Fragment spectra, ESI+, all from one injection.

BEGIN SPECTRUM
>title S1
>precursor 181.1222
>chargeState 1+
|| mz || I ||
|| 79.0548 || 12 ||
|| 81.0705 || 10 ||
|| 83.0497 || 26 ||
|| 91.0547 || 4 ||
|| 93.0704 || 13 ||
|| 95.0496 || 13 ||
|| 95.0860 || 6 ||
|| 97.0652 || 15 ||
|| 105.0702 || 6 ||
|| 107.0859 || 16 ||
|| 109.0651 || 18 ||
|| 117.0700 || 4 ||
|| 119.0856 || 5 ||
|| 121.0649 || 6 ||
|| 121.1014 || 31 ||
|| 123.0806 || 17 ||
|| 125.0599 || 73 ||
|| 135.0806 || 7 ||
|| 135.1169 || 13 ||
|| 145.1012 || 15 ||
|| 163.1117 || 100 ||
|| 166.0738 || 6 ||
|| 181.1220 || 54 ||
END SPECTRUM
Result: Composition C11H17O2+; not identified further. Elutes at 370 s.

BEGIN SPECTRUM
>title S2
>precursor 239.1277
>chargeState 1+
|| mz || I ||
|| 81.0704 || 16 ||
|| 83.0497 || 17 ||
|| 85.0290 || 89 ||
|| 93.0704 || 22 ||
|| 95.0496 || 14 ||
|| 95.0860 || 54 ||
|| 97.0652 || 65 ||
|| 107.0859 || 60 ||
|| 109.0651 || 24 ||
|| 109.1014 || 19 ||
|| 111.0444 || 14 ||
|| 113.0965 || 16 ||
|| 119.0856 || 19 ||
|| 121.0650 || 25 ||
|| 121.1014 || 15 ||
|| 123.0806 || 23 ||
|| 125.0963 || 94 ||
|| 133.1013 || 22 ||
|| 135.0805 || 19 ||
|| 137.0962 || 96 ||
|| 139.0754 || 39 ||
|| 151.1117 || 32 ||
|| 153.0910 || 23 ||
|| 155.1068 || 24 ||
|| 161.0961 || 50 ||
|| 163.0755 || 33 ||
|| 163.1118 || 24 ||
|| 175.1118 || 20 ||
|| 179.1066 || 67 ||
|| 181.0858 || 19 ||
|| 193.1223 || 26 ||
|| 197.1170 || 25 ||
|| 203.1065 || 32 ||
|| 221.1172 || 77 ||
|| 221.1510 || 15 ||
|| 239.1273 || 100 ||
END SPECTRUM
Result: Likely formula C13H18O4 ([M+H]+, ion C13H19O4+). Elutes at 370 s.

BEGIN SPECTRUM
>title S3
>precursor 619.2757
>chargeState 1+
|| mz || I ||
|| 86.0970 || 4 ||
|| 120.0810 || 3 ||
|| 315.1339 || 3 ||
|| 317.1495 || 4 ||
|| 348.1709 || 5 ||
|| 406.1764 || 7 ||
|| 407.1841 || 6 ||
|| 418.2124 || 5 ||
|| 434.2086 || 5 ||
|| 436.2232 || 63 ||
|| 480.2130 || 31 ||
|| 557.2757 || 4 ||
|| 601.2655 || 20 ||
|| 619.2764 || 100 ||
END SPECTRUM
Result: Likely formula C33H38N4O8 ([M+H]+, ion C33H39N4O8+). Elutes at 371 s.

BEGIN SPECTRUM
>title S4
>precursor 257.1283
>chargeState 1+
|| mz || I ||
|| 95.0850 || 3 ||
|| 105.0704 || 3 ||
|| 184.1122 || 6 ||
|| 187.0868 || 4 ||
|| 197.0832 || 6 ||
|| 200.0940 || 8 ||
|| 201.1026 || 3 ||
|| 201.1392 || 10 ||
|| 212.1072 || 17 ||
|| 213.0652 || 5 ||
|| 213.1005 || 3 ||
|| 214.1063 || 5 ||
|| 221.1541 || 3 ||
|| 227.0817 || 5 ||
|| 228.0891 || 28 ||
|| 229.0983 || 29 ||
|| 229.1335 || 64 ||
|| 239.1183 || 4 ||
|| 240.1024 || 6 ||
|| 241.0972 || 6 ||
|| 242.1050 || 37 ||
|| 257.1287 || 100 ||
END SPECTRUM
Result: Main product ions: 229.1335 C14H17N2O+, 229.0983 C13H13N2O2+. Composition C15H17N2O2+; not identified further. Elutes at 377 s.

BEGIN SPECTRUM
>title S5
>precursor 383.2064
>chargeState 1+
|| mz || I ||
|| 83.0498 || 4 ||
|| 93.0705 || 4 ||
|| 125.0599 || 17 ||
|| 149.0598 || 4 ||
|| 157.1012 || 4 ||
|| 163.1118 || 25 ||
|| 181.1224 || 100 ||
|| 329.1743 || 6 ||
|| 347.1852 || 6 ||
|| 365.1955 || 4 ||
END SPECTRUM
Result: Best ion formula, uncertain: C20H31O7+. Elutes at 377 s.

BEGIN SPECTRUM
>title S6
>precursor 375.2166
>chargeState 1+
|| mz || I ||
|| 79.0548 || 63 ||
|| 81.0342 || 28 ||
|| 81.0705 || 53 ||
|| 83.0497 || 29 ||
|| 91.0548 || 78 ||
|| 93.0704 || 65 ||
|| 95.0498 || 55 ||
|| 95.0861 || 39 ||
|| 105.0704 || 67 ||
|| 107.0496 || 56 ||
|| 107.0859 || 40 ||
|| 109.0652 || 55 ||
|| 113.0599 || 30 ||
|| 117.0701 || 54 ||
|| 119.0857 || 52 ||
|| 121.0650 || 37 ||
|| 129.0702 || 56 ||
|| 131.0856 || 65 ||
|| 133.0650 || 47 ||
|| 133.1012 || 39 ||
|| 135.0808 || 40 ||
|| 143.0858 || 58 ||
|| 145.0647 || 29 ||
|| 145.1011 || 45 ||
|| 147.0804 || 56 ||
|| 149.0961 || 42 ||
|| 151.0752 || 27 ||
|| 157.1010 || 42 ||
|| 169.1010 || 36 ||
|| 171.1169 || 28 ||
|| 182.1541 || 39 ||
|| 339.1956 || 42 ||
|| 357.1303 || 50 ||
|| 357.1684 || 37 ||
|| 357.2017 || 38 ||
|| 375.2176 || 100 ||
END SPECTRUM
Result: Composition C22H31O5+; not identified further. Elutes at 378 s.

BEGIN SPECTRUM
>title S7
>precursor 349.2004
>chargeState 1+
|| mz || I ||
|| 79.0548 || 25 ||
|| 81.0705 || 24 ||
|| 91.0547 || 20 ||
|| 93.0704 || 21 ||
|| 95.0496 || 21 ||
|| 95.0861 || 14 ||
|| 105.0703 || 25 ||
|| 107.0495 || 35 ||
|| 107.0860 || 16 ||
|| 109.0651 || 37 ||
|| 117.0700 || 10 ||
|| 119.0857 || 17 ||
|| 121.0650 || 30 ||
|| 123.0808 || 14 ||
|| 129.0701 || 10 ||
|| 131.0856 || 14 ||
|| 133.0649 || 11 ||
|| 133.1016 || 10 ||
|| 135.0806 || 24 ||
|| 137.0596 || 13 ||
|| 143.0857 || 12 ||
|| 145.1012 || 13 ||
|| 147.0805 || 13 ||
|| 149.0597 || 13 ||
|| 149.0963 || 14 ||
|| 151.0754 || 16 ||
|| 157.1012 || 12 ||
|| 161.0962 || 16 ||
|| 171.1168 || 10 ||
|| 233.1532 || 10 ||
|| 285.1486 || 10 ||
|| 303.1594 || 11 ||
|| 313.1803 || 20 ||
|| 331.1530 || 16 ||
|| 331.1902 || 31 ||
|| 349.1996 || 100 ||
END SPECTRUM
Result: Likely formula C20H28O5 ([M+H]+, ion C20H29O5+). Elutes at 379 s.

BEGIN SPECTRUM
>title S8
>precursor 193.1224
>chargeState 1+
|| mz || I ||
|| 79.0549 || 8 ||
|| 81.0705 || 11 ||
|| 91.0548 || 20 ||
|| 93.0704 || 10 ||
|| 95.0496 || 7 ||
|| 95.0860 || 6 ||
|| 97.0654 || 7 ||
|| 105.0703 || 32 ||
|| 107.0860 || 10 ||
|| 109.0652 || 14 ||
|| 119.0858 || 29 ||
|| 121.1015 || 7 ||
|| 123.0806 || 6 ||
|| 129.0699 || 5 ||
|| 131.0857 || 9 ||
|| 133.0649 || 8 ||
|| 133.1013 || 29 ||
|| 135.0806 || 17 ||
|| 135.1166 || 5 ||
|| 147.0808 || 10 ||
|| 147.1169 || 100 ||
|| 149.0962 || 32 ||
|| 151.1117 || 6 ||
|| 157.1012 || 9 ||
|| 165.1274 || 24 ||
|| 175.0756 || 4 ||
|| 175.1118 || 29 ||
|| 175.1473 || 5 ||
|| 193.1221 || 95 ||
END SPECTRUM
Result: Composition C12H17O2+; not identified further. May be an in-source fragment. Elutes at 381 s.

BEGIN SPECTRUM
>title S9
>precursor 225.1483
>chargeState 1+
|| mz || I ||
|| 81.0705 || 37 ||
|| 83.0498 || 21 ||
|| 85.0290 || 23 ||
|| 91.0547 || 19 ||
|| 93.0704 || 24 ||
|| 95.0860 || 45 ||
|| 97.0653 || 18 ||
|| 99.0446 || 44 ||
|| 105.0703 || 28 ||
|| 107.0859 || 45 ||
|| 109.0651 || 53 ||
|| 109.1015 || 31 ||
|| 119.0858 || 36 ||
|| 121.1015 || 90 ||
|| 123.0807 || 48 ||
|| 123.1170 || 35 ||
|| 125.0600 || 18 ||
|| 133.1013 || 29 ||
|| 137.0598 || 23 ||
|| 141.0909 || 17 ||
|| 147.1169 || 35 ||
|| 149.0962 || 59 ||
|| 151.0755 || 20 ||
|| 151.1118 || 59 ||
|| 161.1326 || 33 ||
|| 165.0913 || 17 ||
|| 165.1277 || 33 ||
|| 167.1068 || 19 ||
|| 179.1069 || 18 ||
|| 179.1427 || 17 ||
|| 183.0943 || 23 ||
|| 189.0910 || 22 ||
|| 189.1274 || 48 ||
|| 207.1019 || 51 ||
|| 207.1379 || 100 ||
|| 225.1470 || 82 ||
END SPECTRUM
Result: No confident match or formula. Elutes at 386 s.

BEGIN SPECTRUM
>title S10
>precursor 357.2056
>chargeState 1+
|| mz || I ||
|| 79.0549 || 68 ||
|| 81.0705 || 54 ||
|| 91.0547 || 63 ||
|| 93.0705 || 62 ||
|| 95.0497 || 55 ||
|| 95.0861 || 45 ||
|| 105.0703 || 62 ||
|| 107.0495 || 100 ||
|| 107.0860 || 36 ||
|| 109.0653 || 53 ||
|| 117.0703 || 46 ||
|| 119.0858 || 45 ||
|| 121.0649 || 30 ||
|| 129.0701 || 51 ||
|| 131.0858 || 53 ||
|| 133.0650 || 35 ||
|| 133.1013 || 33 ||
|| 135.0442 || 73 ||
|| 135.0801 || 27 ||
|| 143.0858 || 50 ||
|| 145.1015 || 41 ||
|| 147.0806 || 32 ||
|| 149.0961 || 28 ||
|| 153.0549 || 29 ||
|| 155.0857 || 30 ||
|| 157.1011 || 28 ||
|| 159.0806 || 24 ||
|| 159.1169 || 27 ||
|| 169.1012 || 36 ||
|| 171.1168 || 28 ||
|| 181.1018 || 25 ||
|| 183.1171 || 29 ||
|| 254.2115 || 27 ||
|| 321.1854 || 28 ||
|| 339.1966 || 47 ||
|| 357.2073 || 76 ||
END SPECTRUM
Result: Composition C22H29O4+; not identified further. Elutes at 387 s.

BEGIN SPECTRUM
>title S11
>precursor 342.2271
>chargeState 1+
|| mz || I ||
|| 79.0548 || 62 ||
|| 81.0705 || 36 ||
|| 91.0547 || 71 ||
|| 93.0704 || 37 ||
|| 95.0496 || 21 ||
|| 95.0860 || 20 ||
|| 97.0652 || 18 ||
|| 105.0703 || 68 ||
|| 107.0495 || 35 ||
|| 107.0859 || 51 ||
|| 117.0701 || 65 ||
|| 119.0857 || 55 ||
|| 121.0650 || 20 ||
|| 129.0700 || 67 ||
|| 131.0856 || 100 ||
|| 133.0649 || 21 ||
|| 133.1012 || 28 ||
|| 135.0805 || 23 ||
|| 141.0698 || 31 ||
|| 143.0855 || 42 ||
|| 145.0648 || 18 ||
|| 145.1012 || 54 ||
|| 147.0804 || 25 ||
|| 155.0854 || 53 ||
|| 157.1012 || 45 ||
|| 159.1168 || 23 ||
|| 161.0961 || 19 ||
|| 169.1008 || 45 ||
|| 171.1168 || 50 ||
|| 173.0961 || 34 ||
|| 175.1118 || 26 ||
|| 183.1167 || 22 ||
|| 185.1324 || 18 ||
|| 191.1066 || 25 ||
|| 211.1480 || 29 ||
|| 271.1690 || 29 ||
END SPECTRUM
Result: Main product ions: 131.0856 C10H11+, 129.0700 C10H9+, 117.0701 C9H9+, 105.0703 C8H9+, 91.0547 C7H7+, 79.0548 C6H7+. Likely formula C18H28O5 ([M+NH4]+, ion C18H32NO5+). Elutes at 389 s.

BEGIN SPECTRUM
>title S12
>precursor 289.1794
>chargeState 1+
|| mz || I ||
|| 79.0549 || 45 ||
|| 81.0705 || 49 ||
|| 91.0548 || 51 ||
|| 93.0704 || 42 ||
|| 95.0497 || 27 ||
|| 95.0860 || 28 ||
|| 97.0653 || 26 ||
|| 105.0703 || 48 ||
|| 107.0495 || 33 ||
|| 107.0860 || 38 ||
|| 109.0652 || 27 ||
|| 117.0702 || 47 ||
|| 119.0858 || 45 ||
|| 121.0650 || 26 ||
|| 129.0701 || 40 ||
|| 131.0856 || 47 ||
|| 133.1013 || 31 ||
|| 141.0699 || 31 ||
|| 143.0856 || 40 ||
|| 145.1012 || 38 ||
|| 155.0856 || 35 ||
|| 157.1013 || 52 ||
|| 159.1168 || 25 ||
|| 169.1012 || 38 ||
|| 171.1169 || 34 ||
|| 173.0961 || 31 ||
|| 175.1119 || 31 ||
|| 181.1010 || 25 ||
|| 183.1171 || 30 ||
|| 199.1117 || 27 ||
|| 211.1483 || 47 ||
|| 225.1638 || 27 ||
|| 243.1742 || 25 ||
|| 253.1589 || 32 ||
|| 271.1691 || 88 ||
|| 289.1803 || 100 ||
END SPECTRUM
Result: Fragments: 271.1691 C18H23O2+, 157.1013 C12H13+, 91.0548 C7H7+. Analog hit: PGB1 | CCCCCC(O)C=CC1=C(CCCCCCC(=O)O)C(=O)CC1 | [M+H-H2O]+ | delta -30.0470 | -C2H6. That gives C18H25O3+. Treat the relationship as a lead only. Elutes at 389 s.

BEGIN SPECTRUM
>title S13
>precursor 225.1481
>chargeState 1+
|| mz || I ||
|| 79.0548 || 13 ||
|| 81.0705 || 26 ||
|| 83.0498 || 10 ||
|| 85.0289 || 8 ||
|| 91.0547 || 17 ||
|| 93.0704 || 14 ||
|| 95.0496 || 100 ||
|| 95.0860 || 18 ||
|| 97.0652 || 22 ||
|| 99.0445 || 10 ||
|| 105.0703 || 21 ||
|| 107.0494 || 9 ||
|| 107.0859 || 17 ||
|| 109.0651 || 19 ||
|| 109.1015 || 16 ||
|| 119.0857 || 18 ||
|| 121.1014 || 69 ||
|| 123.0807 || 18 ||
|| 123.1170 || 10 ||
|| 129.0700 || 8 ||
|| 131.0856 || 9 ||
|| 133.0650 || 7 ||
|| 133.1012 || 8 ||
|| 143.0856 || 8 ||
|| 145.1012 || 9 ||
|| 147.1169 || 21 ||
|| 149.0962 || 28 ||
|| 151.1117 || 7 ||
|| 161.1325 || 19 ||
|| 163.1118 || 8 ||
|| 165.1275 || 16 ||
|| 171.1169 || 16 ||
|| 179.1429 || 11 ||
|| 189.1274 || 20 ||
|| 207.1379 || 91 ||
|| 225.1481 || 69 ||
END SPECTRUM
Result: Peaks explained: 207.1379 C13H19O2+, 149.0962 C10H13O+, 121.1014 C9H13+, 97.0652 C6H9O+, 95.0496 C6H7O+, 81.0705 C6H9+. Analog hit: FA 18:2;O3 | [M+H-2H2O]+ | delta -68.0626 | -C5H8. Ion formula C13H21O3+. The link is tentative. Elutes at 392 s.

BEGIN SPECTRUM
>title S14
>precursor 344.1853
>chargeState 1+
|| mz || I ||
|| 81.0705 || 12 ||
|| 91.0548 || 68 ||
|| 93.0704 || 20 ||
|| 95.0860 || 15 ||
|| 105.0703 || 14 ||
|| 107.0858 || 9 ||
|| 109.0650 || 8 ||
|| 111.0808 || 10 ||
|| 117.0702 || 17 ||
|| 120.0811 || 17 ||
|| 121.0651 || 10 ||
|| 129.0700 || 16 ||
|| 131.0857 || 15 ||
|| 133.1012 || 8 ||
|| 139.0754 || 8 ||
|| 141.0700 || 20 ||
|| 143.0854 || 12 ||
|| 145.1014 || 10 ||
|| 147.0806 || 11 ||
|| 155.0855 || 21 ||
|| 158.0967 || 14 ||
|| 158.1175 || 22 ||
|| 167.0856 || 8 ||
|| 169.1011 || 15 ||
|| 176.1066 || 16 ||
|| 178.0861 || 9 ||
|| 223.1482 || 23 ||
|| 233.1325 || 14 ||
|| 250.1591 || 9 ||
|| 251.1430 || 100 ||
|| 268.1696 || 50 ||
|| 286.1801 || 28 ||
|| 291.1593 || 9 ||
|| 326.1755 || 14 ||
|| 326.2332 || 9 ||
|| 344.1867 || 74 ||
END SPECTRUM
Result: Composition C20H26NO4+; not identified further. Elutes at 393 s.

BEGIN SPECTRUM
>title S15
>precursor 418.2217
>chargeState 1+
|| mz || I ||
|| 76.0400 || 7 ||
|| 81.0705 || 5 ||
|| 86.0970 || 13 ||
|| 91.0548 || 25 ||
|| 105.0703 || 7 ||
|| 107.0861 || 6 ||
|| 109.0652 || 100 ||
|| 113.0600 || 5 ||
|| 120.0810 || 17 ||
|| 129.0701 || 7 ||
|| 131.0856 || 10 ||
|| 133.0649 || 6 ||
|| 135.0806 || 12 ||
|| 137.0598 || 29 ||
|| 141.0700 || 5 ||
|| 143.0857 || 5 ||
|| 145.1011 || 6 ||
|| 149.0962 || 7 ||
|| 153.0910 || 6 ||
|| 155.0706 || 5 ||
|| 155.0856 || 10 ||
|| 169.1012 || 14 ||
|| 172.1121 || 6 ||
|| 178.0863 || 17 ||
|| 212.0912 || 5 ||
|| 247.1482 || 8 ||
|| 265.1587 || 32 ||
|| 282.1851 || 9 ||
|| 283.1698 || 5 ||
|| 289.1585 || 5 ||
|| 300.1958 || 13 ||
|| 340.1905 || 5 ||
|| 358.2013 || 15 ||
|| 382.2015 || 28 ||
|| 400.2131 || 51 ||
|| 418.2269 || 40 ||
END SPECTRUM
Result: Composition C23H32NO6+; not identified further. Elutes at 394 s.

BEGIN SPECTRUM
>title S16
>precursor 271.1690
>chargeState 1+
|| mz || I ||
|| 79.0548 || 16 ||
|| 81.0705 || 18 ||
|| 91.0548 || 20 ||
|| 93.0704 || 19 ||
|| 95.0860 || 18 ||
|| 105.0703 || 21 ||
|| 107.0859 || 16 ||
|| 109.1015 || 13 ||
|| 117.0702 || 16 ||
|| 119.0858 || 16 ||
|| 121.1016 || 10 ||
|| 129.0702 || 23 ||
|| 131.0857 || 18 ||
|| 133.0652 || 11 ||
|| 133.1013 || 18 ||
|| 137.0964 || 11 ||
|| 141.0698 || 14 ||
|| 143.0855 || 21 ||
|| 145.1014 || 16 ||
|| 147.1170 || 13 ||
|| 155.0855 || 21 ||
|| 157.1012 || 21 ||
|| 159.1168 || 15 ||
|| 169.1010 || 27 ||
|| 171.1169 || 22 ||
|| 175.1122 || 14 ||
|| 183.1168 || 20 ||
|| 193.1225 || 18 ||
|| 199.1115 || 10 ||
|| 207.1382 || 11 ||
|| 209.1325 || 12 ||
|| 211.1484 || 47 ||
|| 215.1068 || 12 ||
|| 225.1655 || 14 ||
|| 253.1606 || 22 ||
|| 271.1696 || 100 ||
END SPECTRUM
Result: Peaks explained: 211.1484 C16H19+, 171.1169 C13H15+, 169.1010 C13H13+, 129.0702 C10H9+. Composition C18H23O2+; not identified further. Elutes at 394 s.

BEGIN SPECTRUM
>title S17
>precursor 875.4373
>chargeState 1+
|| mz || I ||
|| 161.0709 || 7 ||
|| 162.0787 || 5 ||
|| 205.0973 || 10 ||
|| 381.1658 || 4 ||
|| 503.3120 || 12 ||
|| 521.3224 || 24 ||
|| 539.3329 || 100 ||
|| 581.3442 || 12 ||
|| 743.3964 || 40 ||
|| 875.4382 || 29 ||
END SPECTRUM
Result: Unknown. Elutes at 398 s.

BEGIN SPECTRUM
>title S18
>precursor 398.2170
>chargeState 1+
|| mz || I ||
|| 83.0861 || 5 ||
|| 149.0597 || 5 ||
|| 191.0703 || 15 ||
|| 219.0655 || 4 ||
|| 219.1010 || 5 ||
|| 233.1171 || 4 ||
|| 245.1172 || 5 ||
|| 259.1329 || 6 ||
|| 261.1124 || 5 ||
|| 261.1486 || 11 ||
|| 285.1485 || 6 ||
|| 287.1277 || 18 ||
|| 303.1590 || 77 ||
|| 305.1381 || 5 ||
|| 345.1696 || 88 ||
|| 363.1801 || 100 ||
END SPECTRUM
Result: Peaks explained: 363.1801 C20H27O6+, 345.1696 C20H25O5+. Likely formula C20H28O7 ([M+NH4]+, ion C20H32NO7+). Elutes at 398 s.

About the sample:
Source given for the study: Lingulodinium
Instrument: Q Exactive
Material: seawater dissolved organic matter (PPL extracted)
Method: positive mode
Setting: coastal pier, red tide bloom
Title: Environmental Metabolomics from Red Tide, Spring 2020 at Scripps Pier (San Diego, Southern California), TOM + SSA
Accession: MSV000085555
